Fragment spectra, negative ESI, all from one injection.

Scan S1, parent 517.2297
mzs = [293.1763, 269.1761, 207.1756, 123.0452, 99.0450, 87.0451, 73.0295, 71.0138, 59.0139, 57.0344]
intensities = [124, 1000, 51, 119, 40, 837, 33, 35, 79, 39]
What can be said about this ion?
Ion C24H37O12-, likely [M-H]- of C24H38O12; structure open. Collision energy 27.5.
Peaks: 293.1763 C17H25O4- | 269.1761 C15H25O4- | 207.1756 C14H23O- | 123.0452 C7H7O2- | 99.0450 C5H7O2- | 87.0451 C4H7O2- | 59.0139 C2H3O2-

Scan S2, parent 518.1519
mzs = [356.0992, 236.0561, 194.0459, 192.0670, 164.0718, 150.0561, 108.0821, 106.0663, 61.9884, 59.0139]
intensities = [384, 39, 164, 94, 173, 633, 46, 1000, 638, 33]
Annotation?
Composition C21H28NO14-; not identified further. Collision energy 27.5.
Peaks: 356.0992 C15H18NO9- | 194.0459 C9H8NO4- | 192.0670 C10H10NO3- | 164.0718 C9H10NO2- | 150.0561 C8H8NO2- | 108.0821 C7H10N- | 106.0663 C7H8N-

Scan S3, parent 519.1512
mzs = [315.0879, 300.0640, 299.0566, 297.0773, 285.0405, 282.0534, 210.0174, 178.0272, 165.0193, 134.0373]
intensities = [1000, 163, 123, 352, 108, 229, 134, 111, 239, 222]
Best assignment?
Ion C25H27O12-, likely [M-H]- of C25H28O12; structure open. Likely class: Flavonoids. Collision energy 27.5.
Peaks: 315.0879 C17H15O6- | 300.0640 C16H12O6-• | 299.0566 C16H11O6- | 297.0773 C17H13O5- | 285.0405 C15H9O6- | 282.0534 C16H10O5-• | 210.0174 C9H6O6-• | 178.0272 C9H6O4-• | 165.0193 C8H5O4- | 134.0373 C8H6O2-•

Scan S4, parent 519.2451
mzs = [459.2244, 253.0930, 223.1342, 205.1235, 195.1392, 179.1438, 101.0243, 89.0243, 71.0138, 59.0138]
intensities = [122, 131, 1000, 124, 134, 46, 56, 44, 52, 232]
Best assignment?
Composition C24H39O12-; not identified further. Collision energy 27.5.
Peaks: 459.2244 C22H35O10- loss of C2H4O2 | 253.0930 C9H17O8- | 223.1342 C13H19O3- | 205.1235 C13H17O2- | 195.1392 C12H19O2- | 179.1438 C12H19O- | 101.0243 C4H5O3- | 89.0243 C3H5O3- | 71.0138 C3H3O2- | 59.0138 C2H3O2-

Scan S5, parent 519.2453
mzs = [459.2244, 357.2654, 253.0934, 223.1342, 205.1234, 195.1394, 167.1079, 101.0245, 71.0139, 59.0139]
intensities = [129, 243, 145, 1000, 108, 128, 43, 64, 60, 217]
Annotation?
Composition C24H39O12-; not identified further. Collision energy 27.5.
Peaks: 459.2244 C22H35O10- loss of C2H4O2 | 357.2654 C20H37O5- | 253.0934 C9H17O8- | 223.1342 C13H19O3- | 205.1234 C13H17O2- | 195.1394 C12H19O2- | 167.1079 C10H15O2- | 101.0245 C4H5O3- | 71.0139 C3H3O2- | 59.0139 C2H3O2-

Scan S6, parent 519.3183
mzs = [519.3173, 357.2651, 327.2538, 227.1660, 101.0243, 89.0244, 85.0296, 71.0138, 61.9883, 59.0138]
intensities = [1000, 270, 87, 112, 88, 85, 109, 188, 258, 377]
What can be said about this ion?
Composition C26H47O10-; not identified further. Collision energy 27.5.
Peaks: 519.3173 C26H47O10- (precursor) | 357.2651 C20H37O5- | 327.2538 C19H35O4- | 227.1660 C13H23O3- | 101.0243 C4H5O3- | 89.0244 C3H5O3- | 85.0296 C4H5O2- | 71.0138 C3H3O2- | 59.0138 C2H3O2-

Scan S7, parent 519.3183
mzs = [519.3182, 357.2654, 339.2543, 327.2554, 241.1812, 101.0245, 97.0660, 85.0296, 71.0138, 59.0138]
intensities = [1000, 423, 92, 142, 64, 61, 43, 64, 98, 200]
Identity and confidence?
Ion C26H47O10-, likely [M-H]- of C26H48O10; structure open. Collision energy 27.5.
Peaks: 519.3182 C26H47O10- (precursor) | 357.2654 C20H37O5- | 339.2543 C20H35O4- | 327.2554 C19H35O4- | 241.1812 C14H25O3- | 101.0245 C4H5O3- | 97.0660 C6H9O- | 85.0296 C4H5O2- | 71.0138 C3H3O2- | 59.0138 C2H3O2-

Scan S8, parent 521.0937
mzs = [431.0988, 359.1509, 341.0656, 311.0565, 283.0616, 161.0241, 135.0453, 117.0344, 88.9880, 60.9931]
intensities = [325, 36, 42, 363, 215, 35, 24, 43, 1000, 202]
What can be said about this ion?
Best ion formula, uncertain: C23H21O14-. Collision energy 27.5.
Peaks: 431.0988 C21H19O10- loss of C2H2O4 | 311.0565 C17H11O6- | 283.0616 C16H11O5- | 117.0344 C8H5O- | 88.9880 C2HO4- | 60.9931 CHO3-

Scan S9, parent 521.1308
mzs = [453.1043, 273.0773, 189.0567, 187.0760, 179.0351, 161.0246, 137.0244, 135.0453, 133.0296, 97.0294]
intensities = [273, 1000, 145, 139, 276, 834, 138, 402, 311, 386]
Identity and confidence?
Ion C24H25O13-, likely [M-H]- of C24H26O13; structure open. Collision energy 27.5.
Peaks: 453.1043 C20H21O12- loss of C4H4O | 273.0773 C15H13O5- | 189.0567 C11H9O3- | 187.0760 C12H11O2- | 179.0351 C9H7O4- | 161.0246 C9H5O3- | 137.0244 C7H5O3- | 135.0453 C8H7O2- | 133.0296 C8H5O2- | 97.0294 C5H5O2-
Candidates for C24H26O13 [M-H]-, with the chance of each: O=C(O)CC(=O)OCC1OC(Oc2cc(O)c3c(c2)OC(c2ccc(O)cc2)C(O)C3)C(O)C(O)C1O (in silico), p=0.19 | O=C(O)CC(=O)OCC1OC(Oc2cc(O)c3c(c2)OC(c2ccc(O)cc2)CC3O)C(O)C(O)C1O (in silico), p=0.03 | other, p=0.78

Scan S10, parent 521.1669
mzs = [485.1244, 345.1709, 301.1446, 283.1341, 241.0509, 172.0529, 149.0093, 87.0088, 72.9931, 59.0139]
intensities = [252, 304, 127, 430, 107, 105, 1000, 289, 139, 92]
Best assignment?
Best ion formula, uncertain: C25H29O12-. Collision energy 27.5.
Peaks: 345.1709 C20H25O5- | 301.1446 C18H21O4- | 283.1341 C18H19O3- | 241.0509 C14H9O4- | 172.0529 C11H8O2-• | 149.0093 C4H5O6- | 87.0088 C3H3O3- | 72.9931 C2HO3- | 59.0139 C2H3O2-

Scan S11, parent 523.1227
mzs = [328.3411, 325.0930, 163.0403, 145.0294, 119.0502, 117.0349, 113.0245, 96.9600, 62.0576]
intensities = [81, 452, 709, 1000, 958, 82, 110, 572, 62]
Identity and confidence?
Ion C21H28ClO13-, likely [M+Cl]- of C21H28O13; structure open. Collision energy 27.5.
Peaks: 325.0930 C15H17O8- | 163.0403 C9H7O3- | 145.0294 C9H5O2- | 119.0502 C8H7O- | 117.0349 C8H5O- | 113.0245 C5H5O3-

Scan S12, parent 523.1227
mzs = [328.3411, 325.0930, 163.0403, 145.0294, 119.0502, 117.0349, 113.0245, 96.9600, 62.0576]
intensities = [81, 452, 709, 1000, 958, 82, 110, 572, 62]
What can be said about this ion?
Ion C21H28ClO13-, likely [M+Cl]- of C21H28O13; structure open. Collision energy 27.5.
Peaks: 325.0930 C15H17O8- | 163.0403 C9H7O3- | 145.0294 C9H5O2- | 119.0502 C8H7O- | 117.0349 C8H5O- | 113.0245 C5H5O3-

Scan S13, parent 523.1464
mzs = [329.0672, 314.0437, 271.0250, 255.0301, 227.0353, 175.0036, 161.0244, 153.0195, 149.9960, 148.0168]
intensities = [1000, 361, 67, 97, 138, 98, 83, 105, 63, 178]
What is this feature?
Ion C24H27O13-, likely [M-H]- of C24H28O13; structure open. Collision energy 27.5.
Peaks: 329.0672 C17H13O7- | 314.0437 C16H10O7-• | 227.0353 C13H7O4- | 161.0244 C9H5O3- | 153.0195 C7H5O4-

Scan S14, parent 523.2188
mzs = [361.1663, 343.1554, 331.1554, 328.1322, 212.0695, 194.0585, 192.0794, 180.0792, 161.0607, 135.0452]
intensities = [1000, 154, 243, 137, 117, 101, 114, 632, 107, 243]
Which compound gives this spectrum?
Ion C26H35O11-, likely [M-H]- of C26H36O11; structure open. Collision energy 27.5.
Peaks: 361.1663 C20H25O6- | 343.1554 C20H23O5- | 331.1554 C19H23O5- | 328.1322 C19H20O5-• | 212.0695 C10H12O5-• | 194.0585 C10H10O4-• | 192.0794 C11H12O3-• | 180.0792 C10H12O3-• | 161.0607 C10H9O2- | 135.0452 C8H7O2-

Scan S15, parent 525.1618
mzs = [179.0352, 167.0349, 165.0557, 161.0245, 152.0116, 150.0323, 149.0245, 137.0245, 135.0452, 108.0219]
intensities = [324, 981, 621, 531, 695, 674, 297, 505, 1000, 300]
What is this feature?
Ion C24H29O13-, likely [M-H]- of C24H30O13; structure open. Collision energy 27.5.
Peaks: 179.0352 C9H7O4- | 167.0349 C8H7O4- | 165.0557 C9H9O3- | 161.0245 C9H5O3- | 152.0116 C7H4O4-• | 150.0323 C8H6O3-• | 149.0245 C8H5O3- | 137.0245 C7H5O3- | 135.0452 C8H7O2- | 108.0219 C6H4O2-•

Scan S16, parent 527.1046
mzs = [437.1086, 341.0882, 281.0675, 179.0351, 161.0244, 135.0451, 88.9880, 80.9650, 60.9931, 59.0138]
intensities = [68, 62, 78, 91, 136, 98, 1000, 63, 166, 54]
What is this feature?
Best ion formula, uncertain: C22H23O15-. Collision energy 27.5.
Peaks: 437.1086 C20H21O11- loss of C2H2O4 | 341.0882 C15H17O9- | 281.0675 C13H13O7- | 179.0351 C9H7O4- | 161.0244 C9H5O3- | 135.0451 C8H7O2- | 88.9880 C2HO4- | 60.9931 CHO3- | 59.0138 C2H3O2-

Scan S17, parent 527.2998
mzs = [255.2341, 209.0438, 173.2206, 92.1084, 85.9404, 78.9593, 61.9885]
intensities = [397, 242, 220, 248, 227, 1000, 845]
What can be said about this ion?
No annotation. Collision energy 27.5.

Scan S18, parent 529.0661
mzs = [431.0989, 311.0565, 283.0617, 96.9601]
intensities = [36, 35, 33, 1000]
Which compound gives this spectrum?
C21H21O14S- fits the precursor and fragments; [M-H]- of C21H22O14S. Structure not assigned. Collision energy 27.5.
Peaks: 96.9601 HO4S-

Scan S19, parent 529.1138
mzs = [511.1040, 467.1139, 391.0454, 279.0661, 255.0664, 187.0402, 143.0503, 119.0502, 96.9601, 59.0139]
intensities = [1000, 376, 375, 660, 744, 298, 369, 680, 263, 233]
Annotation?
Ion C29H21O10-, likely [M-H]- of C29H22O10; structure open. Collision energy 27.5.
Peaks: 511.1040 C29H19O9- loss of H2O | 467.1139 C28H19O7- loss of CH2O3 | 391.0454 C21H11O8- | 279.0661 C17H11O4- | 255.0664 C15H11O4- | 187.0402 C11H7O3- | 143.0503 C10H7O- | 119.0502 C8H7O- | 59.0139 C2H3O2-

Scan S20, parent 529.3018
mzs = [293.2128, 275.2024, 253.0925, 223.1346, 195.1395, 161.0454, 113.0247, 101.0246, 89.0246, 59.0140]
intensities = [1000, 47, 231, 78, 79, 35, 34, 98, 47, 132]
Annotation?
Composition C27H45O10-; not identified further. Collision energy 27.5.
Peaks: 293.2128 C18H29O3- | 275.2024 C18H27O2- | 253.0925 C9H17O8- | 223.1346 C13H19O3- | 195.1395 C12H19O2- | 101.0246 C4H5O3- | 89.0246 C3H5O3- | 59.0140 C2H3O2-

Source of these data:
Study organism: Alsophila spinulosa
Instrument: Q Exactive
Dataset: Reference metabolome of Alsophila spinulosa, several tissues, redundant spectra removed
